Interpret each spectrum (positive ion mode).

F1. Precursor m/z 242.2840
#1 50.9877=2
#2 52.9174=2
#3 57.0704=13 = C4H9+
#4 66.0538=2
#5 71.0859=20 = C5H11+
#6 129.0726=2
#7 130.1589=9 = C8H20N+
#8 184.8884=8
#9 242.2841=100 = C16H36N+ precursor
-> Ion formula C16H36N+; adduct and structure open. Likely class: Organonitrogen compounds. Retention time: 11.9 min.

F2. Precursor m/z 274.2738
#1 70.0656=4 = C4H8N+
#2 80.9479=5
#3 88.0757=10 = C4H10NO+
#4 90.1245=4
#5 106.0860=9 = C4H12NO2+
#6 175.8287=5
#7 274.2740=100 = C16H36NO2+ precursor
-> Ion formula C16H36NO2+; adduct and structure open. Retention time: 11.8 min.
Possible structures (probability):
  Palmitic acid, CCCCCCCCCCCCCCCC(=O)O as [M+NH4]+ 0.30
  Lauryldiethanolamine, CCCCCCCCCCCCN(CCO)CCO as [M+H]+ 0.25
  Methyl pentadecanoate, CCCCCCCCCCCCCCC(=O)OC as [M+NH4]+ 0.03
  other 0.42

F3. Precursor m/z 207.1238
#1 80.9479=4
#2 83.0603=22 = C4H7N2+
#3 84.0445=5 = C4H6NO+
#4 115.9638=15
#5 124.0868=27 = C6H10N3+
#6 125.0710=3
#7 133.9745=6
#8 148.0867=30 = C8H10N3+
#9 165.1134=100 = C8H13N4+
#10 166.0972=25 = C8H12N3O+
#11 190.0973=3
#12 207.1230=21 = C10H15N4O+ precursor
-> Ion formula C10H15N4O+; adduct and structure open. Retention time: 11.8 min.

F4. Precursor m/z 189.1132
#1 66.0341=5 = C4H4N+
#2 107.0603=56 = C6H7N2+
#3 108.0637=2
#4 147.0917=2
#5 148.0868=70 = C8H10N3+
#6 149.0912=2
#7 172.0865=9 = C10H10N3+
#8 189.1135=100 = C10H13N4+ precursor
-> Ion formula C10H13N4+; adduct and structure open. Retention time: 11.8 min.

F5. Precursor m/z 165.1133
#1 59.0608=4 = C2H7N2+
#2 66.0341=6 = C4H4N+
#3 83.0604=28 = C4H7N2+
#4 107.0603=90 = C6H7N2+
#5 108.0635=3
#6 124.0868=54 = C6H10N3+
#7 125.0709=3
#8 125.0820=6 = C5H9N4+
#9 148.0868=100 = C8H10N3+
#10 149.0916=4
#11 165.1134=58 = C8H13N4+ precursor
-> Ion formula C8H13N4+; adduct and structure open. Retention time: 11.8 min.

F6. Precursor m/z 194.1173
#1 58.0656=17 = C3H8N+
#2 69.0086=2
#3 73.0000=2
#4 84.9597=34
#5 87.9657=2
#6 102.9703=5
#7 107.0486=3 = C7H7O+
#8 115.0104=3
#9 116.1124=2
#10 118.9379=2
#11 135.0439=73 = C8H7O2+
#12 136.0479=4
#13 148.9757=2
#14 188.9238=2
#15 194.1174=100 = C11H16NO2+ precursor
-> Ion formula C11H16NO2+; adduct and structure open. Retention time: 12.3 min.
Possible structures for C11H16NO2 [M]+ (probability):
  (4-carboxyphenyl)methyl-trimethylazanium, C[N+](C)(C)Cc1ccc(C(=O)O)cc1 0.32
  (3-carboxyphenyl)methyl-trimethylazanium, C[N+](C)(C)Cc1cccc(C(=O)O)c1 0.05
  other 0.63

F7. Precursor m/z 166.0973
#1 83.0604=9 = C4H7N2+
#2 84.0444=3
#3 107.0602=7 = C6H7N2+
#4 115.9640=7
#5 116.9716=3
#6 123.0911=6 = C7H11N2+
#7 124.0868=100 = C6H10N3+
#8 125.0713=9 = C6H9N2O+
#9 125.0809=6
#10 125.0903=4
#11 148.0867=11 = C8H10N3+
#12 149.0709=9 = C8H9N2O+
#13 166.0973=35 = C8H12N3O+ precursor
-> Ion formula C8H12N3O+; adduct and structure open. Retention time: 11.8 min.

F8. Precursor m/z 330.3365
#1 64.9777=7
#2 70.0653=4
#3 88.0757=10
#4 102.0913=3
#5 103.9247=2
#6 106.0865=6
#7 174.8965=3
#8 245.2556=3
#9 302.3004=3
#10 312.3260=10 = C20H42NO+
#11 330.3365=100 = C20H44NO2+ precursor
-> Ion formula C20H44NO2+; adduct and structure open. Retention time: 6.4 min.

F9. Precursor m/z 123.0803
#1 67.0544=6 = C5H7+
#2 81.0701=9 = C6H9+
#3 95.0855=6 = C7H11+
#4 109.8646=3
#5 123.0804=100 = C8H11O+ precursor
-> Likely formula C8H10O ([M+H]+, ion C8H11O+). Retention time: 9.7 min.
Possible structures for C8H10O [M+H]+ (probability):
  4-Ethylphenol, CCc1ccc(O)cc1 0.18
  2-Phenylethanol, OCCc1ccccc1 0.04
  2-Ethylphenol, CCc1ccccc1O 0.03
  2-Methylbenzyl alcohol, Cc1ccccc1CO 0.03
  other 0.72

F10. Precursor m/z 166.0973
#1 58.9902=3
#2 59.0609=5 = C2H7N2+
#3 61.0695=3
#4 83.0603=13 = C4H7N2+
#5 84.0442=4
#6 107.0603=17 = C6H7N2+
#7 115.9638=30
#8 116.9715=12
#9 124.0868=100 = C6H10N3+
#10 125.0706=11 = C6H9N2O+
#11 125.0825=5
#12 126.0546=4
#13 133.9743=11
#14 148.0867=20 = C8H10N3+
#15 155.9333=4
#16 166.0973=39 = C8H12N3O+ precursor
-> Likely formula C8H11N3O ([M+H]+, ion C8H12N3O+). Retention time: 8.9 min.

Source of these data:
Species: Marinobacter
Acquired on: Q Exactive
Preparation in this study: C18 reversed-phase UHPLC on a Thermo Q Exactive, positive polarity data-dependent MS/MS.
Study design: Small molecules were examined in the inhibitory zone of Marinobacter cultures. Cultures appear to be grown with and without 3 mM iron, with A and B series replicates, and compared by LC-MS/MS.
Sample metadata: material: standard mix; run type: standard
Title: Bacterial inhibitory zone exp 20190118
Tags: bacteria
